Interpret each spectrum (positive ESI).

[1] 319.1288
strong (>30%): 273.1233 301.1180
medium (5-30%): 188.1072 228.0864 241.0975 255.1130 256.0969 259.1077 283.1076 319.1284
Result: C16H19N2O5+; most likely C16H18N2O5 as [M+H]+. No structure assigned. Confidence 0.91. RT 304 s.
Annotated peaks: 319.1284: C16H19N2O5+ precursor; 301.1180: C16H17N2O4+; 283.1076: C16H15N2O3+; 273.1233: C15H17N2O3+; 259.1077: C14H15N2O3+; 256.0969: C15H14NO3+; 255.1130: C15H15N2O2+; 241.0975: C14H13N2O2+; 228.0864: C10H14NO5+; 188.1072: C12H14NO+

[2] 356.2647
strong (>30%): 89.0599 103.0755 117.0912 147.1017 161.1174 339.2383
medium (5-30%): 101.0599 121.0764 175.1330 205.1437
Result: C16H38NO7+; most likely C16H34O7 as [M+NH4]+. No structure assigned. Confidence 0.98. RT 305 s.
Chance of each structure for C16H34O7 [M+NH4]+: OCCCOCCCOCCCOCCCOCCOCCO (in silico), p=0.07; CC(O)COC(C)COC(C)COC(C)COCCOCCO, p=0.04; something else, p=0.89
Annotated peaks: 339.2383: C16H35O7+; 175.1330: C9H19O3+; 161.1174: C8H17O3+; 147.1017: C7H15O3+; 117.0912: C6H13O2+; 103.0755: C5H11O2+; 101.0599: C5H9O2+; 89.0599: C4H9O2+

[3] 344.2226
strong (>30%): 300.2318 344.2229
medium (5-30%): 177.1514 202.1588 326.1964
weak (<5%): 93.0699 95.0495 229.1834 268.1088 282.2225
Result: Ion formula C21H30NO3+; adduct and structure open. Confidence 1.00. RT 309 s.
Chance of each structure for C21H29NO3 [M+H]+: CCc1cc(CCC2(C3CCCC3)CC(=O)CC(=O)O2)cc(CC)n1, p=0.30; something else, p=0.70
Annotated peaks: 344.2229: C21H30NO3+ precursor; 300.2318: C20H30NO+; 282.2225: C20H28N+; 202.1588: C14H20N+; 177.1514: C12H19N+•; 95.0495: C6H7O+; 93.0699: C7H9+

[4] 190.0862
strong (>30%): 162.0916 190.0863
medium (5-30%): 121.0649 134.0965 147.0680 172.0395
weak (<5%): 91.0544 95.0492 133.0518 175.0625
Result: Ion formula C11H12NO2+; adduct and structure open. Confidence 1.00. RT 310 s.
Annotated peaks: 190.0863: C11H12NO2+ precursor; 162.0916: C10H12NO+; 147.0680: C9H9NO+•; 134.0965: C9H12N+; 121.0649: C8H9O+; 95.0492: C6H7O+; 91.0544: C7H7+

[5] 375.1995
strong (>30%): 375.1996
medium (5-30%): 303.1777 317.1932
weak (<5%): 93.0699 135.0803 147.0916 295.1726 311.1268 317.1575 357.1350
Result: C16H32NaO8+; most likely C16H32O8 as [M+Na]+. No structure assigned. Confidence 0.94. RT 311 s.
Annotated peaks: 375.1996: C16H32NaO8+ precursor; 317.1932: C14H30NaO6+; 317.1575: C13H26NaO7+; 303.1777: C13H28NaO6+; 135.0803: C9H11O+

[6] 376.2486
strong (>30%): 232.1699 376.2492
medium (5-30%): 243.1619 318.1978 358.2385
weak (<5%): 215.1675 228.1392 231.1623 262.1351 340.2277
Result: Ion formula C22H34NO4+; adduct and structure open. Confidence 1.00. RT 317 s.
Annotated peaks: 376.2492: C22H34NO4+ precursor; 358.2385: C22H32NO3+; 340.2277: C22H30NO2+; 262.1351: C19H18O+•; 243.1619: C16H21NO+•; 232.1699: C15H22NO+; 228.1392: C15H18NO+; 215.1675: C15H21N+•

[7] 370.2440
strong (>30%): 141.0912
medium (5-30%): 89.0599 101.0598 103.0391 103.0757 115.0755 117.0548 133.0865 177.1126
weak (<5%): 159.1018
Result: C16H36NO8+; most likely C16H32O8 as [M+NH4]+. No structure assigned. Confidence 0.95. RT 320 s.
Annotated peaks: 177.1126: C8H17O4+; 159.1018: C8H15O3+; 141.0912: C8H13O2+; 133.0865: C6H13O3+; 117.0548: C5H9O3+; 115.0755: C6H11O2+; 103.0757: C5H11O2+; 103.0391: C4H7O3+; 101.0598: C5H9O2+; 89.0599: C4H9O2+

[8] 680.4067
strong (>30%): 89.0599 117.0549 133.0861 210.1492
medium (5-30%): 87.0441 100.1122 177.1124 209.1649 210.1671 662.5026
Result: Ion formula C29H62NO16+; adduct and structure open. Confidence 1.00. RT 323 s.
Annotated peaks: 210.1492: C12H20NO2+; 177.1124: C8H17O4+; 133.0861: C6H13O3+; 117.0549: C5H9O3+; 89.0599: C4H9O2+; 87.0441: C4H7O2+

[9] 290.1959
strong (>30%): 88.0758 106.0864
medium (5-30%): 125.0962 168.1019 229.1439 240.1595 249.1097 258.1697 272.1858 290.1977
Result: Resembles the [M+H]+ spectrum of a known compound (O=C(CCCCCCCCCO)N(CCO)CCO, m/z 276.2169); the precursor differs by +O -H2. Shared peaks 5, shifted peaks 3. Ion C14H28NO5+, neutral C14H27NO5. The scaffold is a hypothesis. RT 325 s.
Annotated peaks: 290.1977: C14H28NO5+ precursor; 272.1858: C14H26NO4+; 229.1439: C12H21O4+; 125.0962: C8H13O+; 106.0864: C4H12NO2+; 88.0758: C4H10NO+

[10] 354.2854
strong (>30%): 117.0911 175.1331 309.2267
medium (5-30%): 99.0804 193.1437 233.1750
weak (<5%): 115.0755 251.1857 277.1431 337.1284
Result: C17H40NO6+; most likely C17H36O6 as [M+NH4]+. No structure assigned. Confidence 0.97. RT 326 s.
Chance of each structure for C17H36O6 [M+NH4]+: CCOCC(C)OCC(C)OCC(C)OCC(C)OCC(C)O, p=0.43; CCOC(C)COC(C)COC(C)COC(C)COC(C)CO, p=0.11; CCOCCCOCCCOCCCOCCCOCCCO (in silico), p=0.03; something else, p=0.43
Annotated peaks: 309.2267: C15H33O6+; 193.1437: C9H21O4+; 175.1331: C9H19O3+; 117.0911: C6H13O2+; 115.0755: C6H11O2+; 99.0804: C6H11O+

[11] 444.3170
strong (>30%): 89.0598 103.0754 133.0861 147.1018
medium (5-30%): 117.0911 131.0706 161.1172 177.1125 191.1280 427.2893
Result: C20H46NO9+; most likely C20H42O9 as [M+NH4]+. No structure assigned. Confidence 0.92. RT 326 s.
Annotated peaks: 427.2893: C20H43O9+; 191.1280: C9H19O4+; 177.1125: C8H17O4+; 161.1172: C8H17O3+; 147.1018: C7H15O3+; 133.0861: C6H13O3+; 131.0706: C6H11O3+; 117.0911: C6H13O2+; 103.0754: C5H11O2+; 89.0598: C4H9O2+

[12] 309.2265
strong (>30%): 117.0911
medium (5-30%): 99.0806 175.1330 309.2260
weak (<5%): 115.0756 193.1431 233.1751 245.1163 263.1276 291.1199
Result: C15H33O6+; most likely C15H32O6 as [M+H]+. No structure assigned. Class: Organooxygen compounds. Confidence 0.98. RT 329 s.
Chance of each structure for C15H32O6 [M+H]+: PPG (5), CC(O)COC(C)COC(C)COC(C)COC(C)CO, p=0.20; OCCCOCCCOCCCOCCCOCCCO, p=0.10; CC(O)COCC(C)OC(C)COCC(C)OC(C)CO, p=0.08; CC(O)COC(C)COCC(C)OCC(C)OCC(C)O, p=0.05; CC(O)COCC(C)OCC(C)OCC(C)OCC(C)O (in silico), p=0.03; something else, p=0.54
Annotated peaks: 309.2260: C15H33O6+ precursor; 175.1330: C9H19O3+; 117.0911: C6H13O2+; 115.0756: C6H11O2+; 99.0806: C6H11O+

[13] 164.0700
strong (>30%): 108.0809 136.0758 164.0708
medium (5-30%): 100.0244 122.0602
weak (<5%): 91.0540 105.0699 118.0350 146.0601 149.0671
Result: Ion formula C9H10NO2+; adduct and structure open. Confidence 0.99. RT 331 s.
Annotated peaks: 164.0708: C9H10NO2+ precursor; 136.0758: C8H10NO+; 122.0602: C7H8NO+; 108.0809: C7H10N+

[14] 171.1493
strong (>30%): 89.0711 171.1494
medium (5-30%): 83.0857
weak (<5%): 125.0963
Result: C9H19N2O+; most likely C9H18N2O as [M+H]+. No structure assigned. Confidence 0.93. RT 332 s.
Chance of each structure for C9H18N2O [M+H]+: 2-amino-N-cyclohexylpropanamide, CC(N)C(=O)NC1CCCCC1, p=0.08; 2-(methylamino)-N-(1-methylcyclopentyl)acetamide, CNCC(=O)NC1(C)CCCC1, p=0.04; 1-Cyclohexyl-3-ethylurea, CCNC(=O)NC1CCCCC1, p=0.04; something else, p=0.84
Annotated peaks: 171.1494: C9H19N2O+ precursor; 89.0711: C3H9N2O+; 83.0857: C6H11+

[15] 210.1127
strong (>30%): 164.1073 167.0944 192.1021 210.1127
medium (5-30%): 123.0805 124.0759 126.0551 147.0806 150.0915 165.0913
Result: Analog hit: 5-Methylmellein | Cc1ccc(O)c2c1CC(C)OC2=O | [M+H]+ | delta +17.0265 | +H3N. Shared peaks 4, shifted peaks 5. Ion formula C11H16NO3+. The link is tentative. RT 332 s.
Annotated peaks: 210.1127: C11H16NO3+ precursor; 192.1021: C11H14NO2+; 165.0913: C10H13O2+; 164.1073: C10H14NO+; 147.0806: C10H11O+; 124.0759: C7H10NO+; 123.0805: C8H11O+

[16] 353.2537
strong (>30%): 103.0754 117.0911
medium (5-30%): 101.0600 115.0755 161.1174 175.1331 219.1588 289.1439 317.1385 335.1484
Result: C17H37O7+; most likely C17H36O7 as [M+H]+. No structure assigned. Confidence 0.97. RT 334 s.
Annotated peaks: 219.1588: C11H23O4+; 175.1331: C9H19O3+; 161.1174: C8H17O3+; 117.0911: C6H13O2+; 115.0755: C6H11O2+; 103.0754: C5H11O2+; 101.0600: C5H9O2+

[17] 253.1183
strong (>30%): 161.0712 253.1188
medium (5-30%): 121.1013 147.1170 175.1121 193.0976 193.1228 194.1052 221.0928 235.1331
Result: C12H17N2O4+; most likely C12H16N2O4 as [M+H]+. No structure assigned. Confidence 0.95. RT 339 s.
Chance of each structure for C12H16N2O4 [M+H]+: methyl 3-[5-(3-methoxy-3-oxopropyl)pyrazin-2-yl]propanoate, COC(=O)CCc1cnc(CCC(=O)OC)cn1, p=0.11; something else, p=0.89
Annotated peaks: 253.1188: C12H17N2O4+ precursor; 221.0928: C11H13N2O3+; 194.1052: C10H14N2O2+•; 193.0976: C10H13N2O2+; 161.0712: C9H9N2O+; 147.1170: C11H15+; 121.1013: C9H13+

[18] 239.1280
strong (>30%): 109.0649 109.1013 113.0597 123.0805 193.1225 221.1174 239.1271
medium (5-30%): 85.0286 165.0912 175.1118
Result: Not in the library, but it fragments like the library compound (CC(C(=O)O)=C1CCC2(C)CCC(=O)C(C)C2C1=O) offset by -26.0157 = -C2H2. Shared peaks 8, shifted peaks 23. Likely C13H18O4, observed as [M+H]+. Treat the relationship as a lead only. RT 340 s.
Annotated peaks: 239.1271: C13H19O4+ precursor; 221.1174: C13H17O3+; 193.1225: C12H17O2+; 175.1118: C12H15O+; 165.0912: C10H13O2+; 123.0805: C8H11O+; 109.1013: C8H13+; 109.0649: C7H9O+

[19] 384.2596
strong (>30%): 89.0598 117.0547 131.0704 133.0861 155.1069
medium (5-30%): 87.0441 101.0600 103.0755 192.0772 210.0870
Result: C17H38NO8+; most likely C17H34O8 as [M+NH4]+. No structure assigned. Confidence 0.94. RT 343 s.
Chance of each structure for C17H34O8 [M+NH4]+: CCCCOC(=O)CCOCCOCCOCCOCCOCCO, p=0.14; something else, p=0.86
Annotated peaks: 155.1069: C9H15O2+; 133.0861: C6H13O3+; 131.0704: C6H11O3+; 117.0547: C5H9O3+; 103.0755: C5H11O2+; 101.0600: C5H9O2+; 89.0598: C4H9O2+; 87.0441: C4H7O2+

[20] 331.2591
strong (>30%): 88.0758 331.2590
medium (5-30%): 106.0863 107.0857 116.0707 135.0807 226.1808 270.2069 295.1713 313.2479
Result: C17H35N2O4+; most likely C17H34N2O4 as [M+H]+. No structure assigned. Confidence 0.84. RT 345 s.
Chance of each structure for C17H34N2O4 [M+H]+: O=C(CCCCCCCCCCCC(=O)NCCO)NCCO (in silico), p=0.13; something else, p=0.87
Annotated peaks: 331.2590: C17H35N2O4+ precursor; 313.2479: C17H33N2O3+; 270.2069: C15H28NO3+; 226.1808: C13H24NO2+; 135.0807: C9H11O+; 116.0707: C5H10NO2+; 107.0857: C8H11+; 106.0863: C4H12NO2+; 88.0758: C4H10NO+

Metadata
Species: Pseudo-nitzschia delicatissima
MS platform: Q-Exactive
Extract: filtered (DOM)
Material: culture dissolved organic matter
Data set: Pseudonitzschia Metabolomes
